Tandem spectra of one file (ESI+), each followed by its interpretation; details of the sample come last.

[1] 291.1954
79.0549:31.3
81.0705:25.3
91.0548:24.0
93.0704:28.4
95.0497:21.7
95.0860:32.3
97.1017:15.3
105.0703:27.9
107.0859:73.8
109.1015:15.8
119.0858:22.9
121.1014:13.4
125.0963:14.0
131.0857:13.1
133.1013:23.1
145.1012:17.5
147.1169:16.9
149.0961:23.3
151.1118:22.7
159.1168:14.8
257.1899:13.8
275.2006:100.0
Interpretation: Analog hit: FA 18:2;O3 | [M+H-2H2O]+ | delta -2.0157 | -H2. Ion formula C18H27O3+. The link is tentative. Eluted at 10.6 min.
Annotated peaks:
m/z 159.1168 C12H15+
m/z 151.1118 C10H15O+
m/z 149.0961 C10H13O+
m/z 147.1169 C11H15+
m/z 145.1012 C11H13+
m/z 133.1013 C10H13+
m/z 131.0857 C10H11+
m/z 125.0963 C8H13O+
m/z 121.1014 C9H13+
m/z 119.0858 C9H11+
m/z 109.1015 C8H13+
m/z 107.0859 C8H11+
m/z 105.0703 C8H9+
m/z 97.1017 C7H13+
m/z 95.0860 C7H11+
m/z 95.0497 C6H7O+
m/z 93.0704 C7H9+
m/z 91.0548 C7H7+
m/z 81.0705 C6H9+
m/z 79.0549 C6H7+

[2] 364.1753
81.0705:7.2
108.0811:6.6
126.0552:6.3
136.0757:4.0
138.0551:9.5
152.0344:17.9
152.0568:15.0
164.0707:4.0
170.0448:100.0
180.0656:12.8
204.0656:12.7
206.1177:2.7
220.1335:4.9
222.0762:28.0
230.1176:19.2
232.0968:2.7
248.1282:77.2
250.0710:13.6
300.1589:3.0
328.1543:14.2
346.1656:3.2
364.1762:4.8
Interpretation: Composition C19H26NO6+; not identified further. Confidence 0.99. Eluted at 10.7 min.
Annotated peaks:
m/z 364.1762 C19H26NO6+ (precursor)
m/z 328.1543 C19H22NO4+
m/z 250.0710 C12H12NO5+
m/z 248.1282 C14H18NO3+
m/z 230.1176 C14H16NO2+
m/z 222.0762 C11H12NO4+
m/z 220.1335 C13H18NO2+
m/z 204.0656 C11H10NO3+
m/z 180.0656 C9H10NO3+
m/z 170.0448 C7H8NO4+
m/z 152.0344 C7H6NO3+
m/z 138.0551 C7H8NO2+
m/z 136.0757 C8H10NO+
m/z 126.0552 C6H8NO2+
m/z 108.0811 C7H10N+
m/z 81.0705 C6H9+

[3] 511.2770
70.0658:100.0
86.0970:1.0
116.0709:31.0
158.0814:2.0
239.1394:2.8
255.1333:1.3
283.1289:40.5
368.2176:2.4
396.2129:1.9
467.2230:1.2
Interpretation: Unknown. Eluted at 10.7 min.

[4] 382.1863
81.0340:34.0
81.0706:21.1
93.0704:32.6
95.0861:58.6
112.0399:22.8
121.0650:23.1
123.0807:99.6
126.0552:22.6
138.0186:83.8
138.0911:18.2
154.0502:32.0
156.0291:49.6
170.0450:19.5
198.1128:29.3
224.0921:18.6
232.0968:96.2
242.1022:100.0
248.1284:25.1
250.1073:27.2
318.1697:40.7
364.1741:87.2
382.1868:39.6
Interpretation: Ion C19H28NO7+, likely [M+H]+ of C19H27NO7; structure open. Confidence 0.97. Eluted at 10.9 min.
Annotated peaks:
m/z 382.1868 C19H28NO7+ (precursor)
m/z 318.1697 C18H24NO4+
m/z 250.1073 C13H16NO4+
m/z 248.1284 C14H18NO3+
m/z 242.1022 C11H16NO5+
m/z 232.0968 C13H14NO3+
m/z 224.0921 C11H14NO4+
m/z 198.1128 C10H16NO3+
m/z 170.0450 C7H8NO4+
m/z 156.0291 C6H6NO4+
m/z 154.0502 C7H8NO3+
m/z 138.0911 C8H12NO+
m/z 138.0186 C6H4NO3+
m/z 126.0552 C6H8NO2+
m/z 123.0807 C8H11O+
m/z 121.0650 C8H9O+
m/z 112.0399 C5H6NO2+
m/z 95.0861 C7H11+
m/z 93.0704 C7H9+
m/z 81.0706 C6H9+
m/z 81.0340 C5H5O+

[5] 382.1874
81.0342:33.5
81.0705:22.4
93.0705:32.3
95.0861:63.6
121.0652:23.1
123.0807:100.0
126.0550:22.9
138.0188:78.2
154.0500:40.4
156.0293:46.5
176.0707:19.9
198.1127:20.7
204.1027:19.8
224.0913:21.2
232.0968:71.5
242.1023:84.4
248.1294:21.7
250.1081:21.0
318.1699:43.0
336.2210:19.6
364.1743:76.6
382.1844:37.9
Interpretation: Ion C19H28NO7+, likely [M+H]+ of C19H27NO7; structure open. Confidence 0.97. Eluted at 10.9 min.
Annotated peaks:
m/z 382.1844 C19H28NO7+ (precursor)
m/z 318.1699 C18H24NO4+
m/z 250.1081 C13H16NO4+
m/z 248.1294 C14H18NO3+
m/z 242.1023 C11H16NO5+
m/z 232.0968 C13H14NO3+
m/z 224.0913 C11H14NO4+
m/z 204.1027 C12H14NO2+
m/z 198.1127 C10H16NO3+
m/z 176.0707 C10H10NO2+
m/z 156.0293 C6H6NO4+
m/z 154.0500 C7H8NO3+
m/z 138.0188 C6H4NO3+
m/z 126.0550 C6H8NO2+
m/z 123.0807 C8H11O+
m/z 121.0652 C8H9O+
m/z 95.0861 C7H11+
m/z 93.0705 C7H9+
m/z 81.0705 C6H9+
m/z 81.0342 C5H5O+

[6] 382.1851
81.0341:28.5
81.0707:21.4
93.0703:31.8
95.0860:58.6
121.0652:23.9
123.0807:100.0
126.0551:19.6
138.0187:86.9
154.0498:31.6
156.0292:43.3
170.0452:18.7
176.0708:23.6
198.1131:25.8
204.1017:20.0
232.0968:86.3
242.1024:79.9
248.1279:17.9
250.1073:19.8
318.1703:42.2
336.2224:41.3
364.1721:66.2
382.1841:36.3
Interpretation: Ion C19H28NO7+, likely [M+H]+ of C19H27NO7; structure open. Confidence 0.96. Eluted at 10.9 min.
Annotated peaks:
m/z 382.1841 C19H28NO7+ (precursor)
m/z 318.1703 C18H24NO4+
m/z 250.1073 C13H16NO4+
m/z 248.1279 C14H18NO3+
m/z 242.1024 C11H16NO5+
m/z 232.0968 C13H14NO3+
m/z 204.1017 C12H14NO2+
m/z 198.1131 C10H16NO3+
m/z 176.0708 C10H10NO2+
m/z 170.0452 C7H8NO4+
m/z 156.0292 C6H6NO4+
m/z 154.0498 C7H8NO3+
m/z 138.0187 C6H4NO3+
m/z 126.0551 C6H8NO2+
m/z 123.0807 C8H11O+
m/z 121.0652 C8H9O+
m/z 95.0860 C7H11+
m/z 93.0703 C7H9+
m/z 81.0707 C6H9+
m/z 81.0341 C5H5O+

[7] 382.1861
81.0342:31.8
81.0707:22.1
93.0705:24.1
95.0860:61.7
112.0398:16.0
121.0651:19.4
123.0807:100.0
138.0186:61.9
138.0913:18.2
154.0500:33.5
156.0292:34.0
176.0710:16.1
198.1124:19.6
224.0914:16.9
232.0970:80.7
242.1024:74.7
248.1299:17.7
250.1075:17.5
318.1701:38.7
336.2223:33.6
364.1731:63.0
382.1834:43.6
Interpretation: Ion C19H28NO7+, likely [M+H]+ of C19H27NO7; structure open. Confidence 0.96. Eluted at 10.9 min.
Annotated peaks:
m/z 382.1834 C19H28NO7+ (precursor)
m/z 318.1701 C18H24NO4+
m/z 250.1075 C13H16NO4+
m/z 242.1024 C11H16NO5+
m/z 232.0970 C13H14NO3+
m/z 224.0914 C11H14NO4+
m/z 198.1124 C10H16NO3+
m/z 176.0710 C10H10NO2+
m/z 156.0292 C6H6NO4+
m/z 154.0500 C7H8NO3+
m/z 138.0913 C8H12NO+
m/z 138.0186 C6H4NO3+
m/z 123.0807 C8H11O+
m/z 121.0651 C8H9O+
m/z 112.0398 C5H6NO2+
m/z 95.0860 C7H11+
m/z 93.0705 C7H9+
m/z 81.0707 C6H9+
m/z 81.0342 C5H5O+

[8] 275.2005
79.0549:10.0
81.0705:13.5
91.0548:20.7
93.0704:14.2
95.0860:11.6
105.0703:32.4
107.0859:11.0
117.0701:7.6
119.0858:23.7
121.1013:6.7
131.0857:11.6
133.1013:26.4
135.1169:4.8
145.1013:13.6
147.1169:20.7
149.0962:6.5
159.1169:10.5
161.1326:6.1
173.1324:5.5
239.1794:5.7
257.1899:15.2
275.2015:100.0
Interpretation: Composition C18H27O2+; not identified further. Likely class: Fatty Acyls. Confidence 1.00. Eluted at 11.0 min.
Annotated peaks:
m/z 275.2015 C18H27O2+ (precursor)
m/z 257.1899 C18H25O+
m/z 239.1794 C18H23+
m/z 173.1324 C13H17+
m/z 161.1326 C12H17+
m/z 159.1169 C12H15+
m/z 149.0962 C10H13O+
m/z 147.1169 C11H15+
m/z 145.1013 C11H13+
m/z 135.1169 C10H15+
m/z 133.1013 C10H13+
m/z 131.0857 C10H11+
m/z 121.1013 C9H13+
m/z 119.0858 C9H11+
m/z 117.0701 C9H9+
m/z 107.0859 C8H11+
m/z 105.0703 C8H9+
m/z 95.0860 C7H11+
m/z 93.0704 C7H9+
m/z 91.0548 C7H7+
m/z 81.0705 C6H9+
m/z 79.0549 C6H7+

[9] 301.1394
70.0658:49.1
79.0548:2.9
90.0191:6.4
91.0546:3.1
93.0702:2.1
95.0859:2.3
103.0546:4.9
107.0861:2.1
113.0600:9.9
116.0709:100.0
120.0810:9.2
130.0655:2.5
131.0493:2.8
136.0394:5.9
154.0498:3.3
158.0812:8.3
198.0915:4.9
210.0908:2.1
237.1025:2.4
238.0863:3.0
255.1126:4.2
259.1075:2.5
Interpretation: Ion C13H21N2O6+, likely [M+H]+ of C13H20N2O6; structure open. Likely class: Carboxylic acids and derivatives. Confidence 0.94. Eluted at 11.0 min.
Annotated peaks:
m/z 158.0812 C7H12NO3+
m/z 136.0394 C7H6NO2+
m/z 120.0810 C8H10N+
m/z 116.0709 C5H10NO2+
m/z 113.0600 C6H9O2+
m/z 103.0546 C8H7+
m/z 90.0191 C2H4NO3+
m/z 70.0658 C4H8N+
Chance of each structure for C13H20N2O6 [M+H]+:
CCC(C)C(NC(=O)C(=O)O)C(=O)N1CCCC1C(=O)O (in silico) 0.07
CC(C)CC(NC(=O)C(=O)O)C(=O)N1CCCC1C(=O)O (in silico) 0.04
none of these 0.89

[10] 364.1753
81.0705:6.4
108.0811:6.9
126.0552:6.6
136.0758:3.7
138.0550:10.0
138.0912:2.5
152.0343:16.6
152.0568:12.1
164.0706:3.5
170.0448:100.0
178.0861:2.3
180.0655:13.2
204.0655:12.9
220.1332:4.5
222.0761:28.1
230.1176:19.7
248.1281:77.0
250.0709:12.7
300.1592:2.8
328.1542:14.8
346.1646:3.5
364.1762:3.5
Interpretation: Ion C19H26NO6+, likely [M+H]+ of C19H25NO6; structure open. Confidence 0.96. Eluted at 11.1 min.
Annotated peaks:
m/z 364.1762 C19H26NO6+ (precursor)
m/z 328.1542 C19H22NO4+
m/z 250.0709 C12H12NO5+
m/z 248.1281 C14H18NO3+
m/z 230.1176 C14H16NO2+
m/z 222.0761 C11H12NO4+
m/z 220.1332 C13H18NO2+
m/z 204.0655 C11H10NO3+
m/z 180.0655 C9H10NO3+
m/z 170.0448 C7H8NO4+
m/z 152.0343 C7H6NO3+
m/z 138.0550 C7H8NO2+
m/z 126.0552 C6H8NO2+
m/z 108.0811 C7H10N+
m/z 81.0705 C6H9+

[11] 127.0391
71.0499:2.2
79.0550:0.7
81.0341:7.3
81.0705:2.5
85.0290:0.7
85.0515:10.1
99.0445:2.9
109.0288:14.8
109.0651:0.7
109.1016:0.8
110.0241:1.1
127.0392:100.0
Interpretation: Composition C6H7O3+; not identified further. Likely class: Phenols. Confidence 1.00. Eluted at 11.3 min.
Annotated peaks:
m/z 127.0392 C6H7O3+ (precursor)
m/z 109.0288 C6H5O2+
m/z 99.0445 C5H7O2+
m/z 85.0290 C4H5O2+
m/z 81.0341 C5H5O+
m/z 71.0499 C4H7O+

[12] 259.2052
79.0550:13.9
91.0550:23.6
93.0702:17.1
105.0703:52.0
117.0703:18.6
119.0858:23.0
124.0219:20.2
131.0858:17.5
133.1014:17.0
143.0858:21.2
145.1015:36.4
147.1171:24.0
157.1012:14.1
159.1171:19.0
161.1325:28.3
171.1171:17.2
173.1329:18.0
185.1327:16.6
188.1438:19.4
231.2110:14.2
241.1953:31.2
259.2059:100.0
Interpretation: Precursor ion composition C18H27O+; no structure assigned. Eluted at 11.4 min.
Annotated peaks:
m/z 259.2059 C18H27O+ (precursor)
m/z 241.1953 C18H25+
m/z 231.2110 C17H27+
m/z 185.1327 C14H17+
m/z 173.1329 C13H17+
m/z 171.1171 C13H15+
m/z 161.1325 C12H17+
m/z 159.1171 C12H15+
m/z 157.1012 C12H13+
m/z 147.1171 C11H15+
m/z 145.1015 C11H13+
m/z 143.0858 C11H11+
m/z 133.1014 C10H13+
m/z 131.0858 C10H11+
m/z 119.0858 C9H11+
m/z 117.0703 C9H9+
m/z 105.0703 C8H9+
m/z 93.0702 C7H9+
m/z 91.0550 C7H7+
m/z 79.0550 C6H7+

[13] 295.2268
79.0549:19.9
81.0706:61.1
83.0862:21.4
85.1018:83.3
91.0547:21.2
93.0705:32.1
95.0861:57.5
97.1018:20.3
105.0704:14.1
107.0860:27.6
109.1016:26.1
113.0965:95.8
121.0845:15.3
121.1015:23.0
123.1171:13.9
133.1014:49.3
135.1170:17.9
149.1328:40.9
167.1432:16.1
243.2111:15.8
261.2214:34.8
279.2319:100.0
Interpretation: Formula only (level 4): ion C18H31O3+; adduct uncertain. Eluted at 11.5 min.
Annotated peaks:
m/z 167.1432 C11H19O+
m/z 149.1328 C11H17+
m/z 135.1170 C10H15+
m/z 133.1014 C10H13+
m/z 123.1171 C9H15+
m/z 121.1015 C9H13+
m/z 113.0965 C7H13O+
m/z 109.1016 C8H13+
m/z 107.0860 C8H11+
m/z 105.0704 C8H9+
m/z 97.1018 C7H13+
m/z 95.0861 C7H11+
m/z 93.0705 C7H9+
m/z 91.0547 C7H7+
m/z 85.1018 C6H13+
m/z 83.0862 C6H11+
m/z 81.0706 C6H9+
m/z 79.0549 C6H7+

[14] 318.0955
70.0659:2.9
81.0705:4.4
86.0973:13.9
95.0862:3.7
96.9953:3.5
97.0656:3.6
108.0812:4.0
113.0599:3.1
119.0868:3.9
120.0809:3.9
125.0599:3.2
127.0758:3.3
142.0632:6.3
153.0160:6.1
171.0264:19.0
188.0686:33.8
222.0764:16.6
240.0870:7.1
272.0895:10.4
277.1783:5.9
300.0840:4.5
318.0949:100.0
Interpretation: Ion C14H17NNaO6+, likely [M+Na]+ of C14H17NO6; structure open. Likely class: Carboxylic acids and derivatives. Confidence 0.98. Eluted at 11.5 min.
Annotated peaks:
m/z 318.0949 C14H17NNaO6+ (precursor)
m/z 300.0840 C14H15NNaO5+
m/z 272.0895 C13H15NNaO4+
m/z 240.0870 C11H14NO5+
m/z 222.0764 C11H12NO4+
m/z 188.0686 C9H11NNaO2+
m/z 171.0264 C5H8NaO5+
m/z 153.0160 C5H6NaO4+
m/z 142.0632 C8H9NNa+
m/z 127.0758 C7H11O2+
m/z 125.0599 C7H9O2+
m/z 120.0809 C8H10N+
m/z 119.0868 C9H11+
m/z 113.0599 C6H9O2+
m/z 108.0812 C7H10N+
m/z 97.0656 C6H9O+
m/z 95.0862 C7H11+
m/z 86.0973 C5H12N+
m/z 81.0705 C6H9+
m/z 70.0659 C4H8N+

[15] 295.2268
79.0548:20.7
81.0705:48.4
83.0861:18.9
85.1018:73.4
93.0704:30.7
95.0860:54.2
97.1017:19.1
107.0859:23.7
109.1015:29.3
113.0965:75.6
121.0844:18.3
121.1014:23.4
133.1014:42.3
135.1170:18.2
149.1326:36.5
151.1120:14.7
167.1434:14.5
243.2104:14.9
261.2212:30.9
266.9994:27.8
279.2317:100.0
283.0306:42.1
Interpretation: The ion is best explained as C18H31O3+. Eluted at 11.5 min.
Annotated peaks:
m/z 167.1434 C11H19O+
m/z 151.1120 C10H15O+
m/z 149.1326 C11H17+
m/z 135.1170 C10H15+
m/z 133.1014 C10H13+
m/z 121.1014 C9H13+
m/z 113.0965 C7H13O+
m/z 109.1015 C8H13+
m/z 107.0859 C8H11+
m/z 97.1017 C7H13+
m/z 95.0860 C7H11+
m/z 93.0704 C7H9+
m/z 85.1018 C6H13+
m/z 83.0861 C6H11+
m/z 81.0705 C6H9+
m/z 79.0548 C6H7+

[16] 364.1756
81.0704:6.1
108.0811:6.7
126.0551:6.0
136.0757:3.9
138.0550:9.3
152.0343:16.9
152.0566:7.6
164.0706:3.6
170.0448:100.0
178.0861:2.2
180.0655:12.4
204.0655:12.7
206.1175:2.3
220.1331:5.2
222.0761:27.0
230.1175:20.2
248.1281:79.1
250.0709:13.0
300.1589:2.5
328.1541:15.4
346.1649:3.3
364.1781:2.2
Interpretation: Composition C19H26NO6+; not identified further. Confidence 0.99. Eluted at 11.5 min.
Annotated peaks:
m/z 364.1781 C19H26NO6+ (precursor)
m/z 328.1541 C19H22NO4+
m/z 250.0709 C12H12NO5+
m/z 248.1281 C14H18NO3+
m/z 230.1175 C14H16NO2+
m/z 222.0761 C11H12NO4+
m/z 220.1331 C13H18NO2+
m/z 204.0655 C11H10NO3+
m/z 180.0655 C9H10NO3+
m/z 170.0448 C7H8NO4+
m/z 152.0566 C4H10NO5+
m/z 152.0343 C7H6NO3+
m/z 138.0550 C7H8NO2+
m/z 126.0551 C6H8NO2+
m/z 108.0811 C7H10N+
m/z 81.0704 C6H9+

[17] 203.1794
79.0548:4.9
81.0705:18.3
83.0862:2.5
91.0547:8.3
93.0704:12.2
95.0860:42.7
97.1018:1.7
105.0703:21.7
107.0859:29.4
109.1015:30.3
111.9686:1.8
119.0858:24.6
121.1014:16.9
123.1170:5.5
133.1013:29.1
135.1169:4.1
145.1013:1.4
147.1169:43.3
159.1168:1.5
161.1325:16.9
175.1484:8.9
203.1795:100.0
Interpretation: Composition C15H23+; not identified further. Confidence 1.00. Eluted at 11.6 min.
Annotated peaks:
m/z 203.1795 C15H23+ (precursor)
m/z 175.1484 C13H19+
m/z 161.1325 C12H17+
m/z 147.1169 C11H15+
m/z 135.1169 C10H15+
m/z 133.1013 C10H13+
m/z 123.1170 C9H15+
m/z 121.1014 C9H13+
m/z 119.0858 C9H11+
m/z 109.1015 C8H13+
m/z 107.0859 C8H11+
m/z 105.0703 C8H9+
m/z 97.1018 C7H13+
m/z 95.0860 C7H11+
m/z 93.0704 C7H9+
m/z 91.0547 C7H7+
m/z 83.0862 C6H11+
m/z 81.0705 C6H9+
m/z 79.0548 C6H7+

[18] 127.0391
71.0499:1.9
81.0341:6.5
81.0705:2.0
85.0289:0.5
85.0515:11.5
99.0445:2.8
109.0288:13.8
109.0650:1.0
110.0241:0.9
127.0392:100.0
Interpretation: Composition C6H7O3+; not identified further. Confidence 1.00. Eluted at 11.7 min.
Annotated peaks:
m/z 127.0392 C6H7O3+ (precursor)
m/z 109.0288 C6H5O2+
m/z 99.0445 C5H7O2+
m/z 81.0341 C5H5O+
m/z 71.0499 C4H7O+

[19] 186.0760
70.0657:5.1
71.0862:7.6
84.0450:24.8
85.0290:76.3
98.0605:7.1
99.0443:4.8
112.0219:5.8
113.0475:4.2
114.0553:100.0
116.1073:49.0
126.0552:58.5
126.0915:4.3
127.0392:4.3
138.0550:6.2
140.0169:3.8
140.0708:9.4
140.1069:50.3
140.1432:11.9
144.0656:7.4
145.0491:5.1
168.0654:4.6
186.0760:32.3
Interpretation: Composition C8H12NO4+; not identified further. Confidence 1.00. Eluted at 11.8 min.
Annotated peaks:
m/z 186.0760 C8H12NO4+ (precursor)
m/z 168.0654 C8H10NO3+
m/z 145.0491 C6H9O4+
m/z 144.0656 C6H10NO3+
m/z 140.0708 C7H10NO2+
m/z 138.0550 C7H8NO2+
m/z 127.0392 C6H7O3+
m/z 126.0552 C6H8NO2+
m/z 114.0553 C5H8NO2+
m/z 99.0443 C5H7O2+
m/z 98.0605 C5H8NO+
m/z 85.0290 C4H5O2+
m/z 84.0450 C4H6NO+
m/z 71.0862 C5H11+
m/z 70.0657 C4H8N+

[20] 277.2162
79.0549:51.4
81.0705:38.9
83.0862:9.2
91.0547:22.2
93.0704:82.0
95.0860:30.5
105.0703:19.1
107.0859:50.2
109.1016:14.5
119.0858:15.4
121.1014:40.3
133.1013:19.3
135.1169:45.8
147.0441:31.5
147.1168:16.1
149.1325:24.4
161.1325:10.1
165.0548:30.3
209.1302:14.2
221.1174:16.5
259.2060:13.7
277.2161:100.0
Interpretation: Composition C18H29O2+; not identified further. Confidence 1.00. Eluted at 11.9 min.
Annotated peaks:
m/z 277.2161 C18H29O2+ (precursor)
m/z 259.2060 C18H27O+
m/z 161.1325 C12H17+
m/z 149.1325 C11H17+
m/z 147.1168 C11H15+
m/z 135.1169 C10H15+
m/z 133.1013 C10H13+
m/z 121.1014 C9H13+
m/z 119.0858 C9H11+
m/z 109.1016 C8H13+
m/z 107.0859 C8H11+
m/z 105.0703 C8H9+
m/z 95.0860 C7H11+
m/z 93.0704 C7H9+
m/z 91.0547 C7H7+
m/z 83.0862 C6H11+
m/z 81.0705 C6H9+
m/z 79.0549 C6H7+

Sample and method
Organism: Streptomyces clavuligerus
Mass spectrometer: Q Exactive
Extract: PBS
Medium: SY
Genotype: wild type
Study: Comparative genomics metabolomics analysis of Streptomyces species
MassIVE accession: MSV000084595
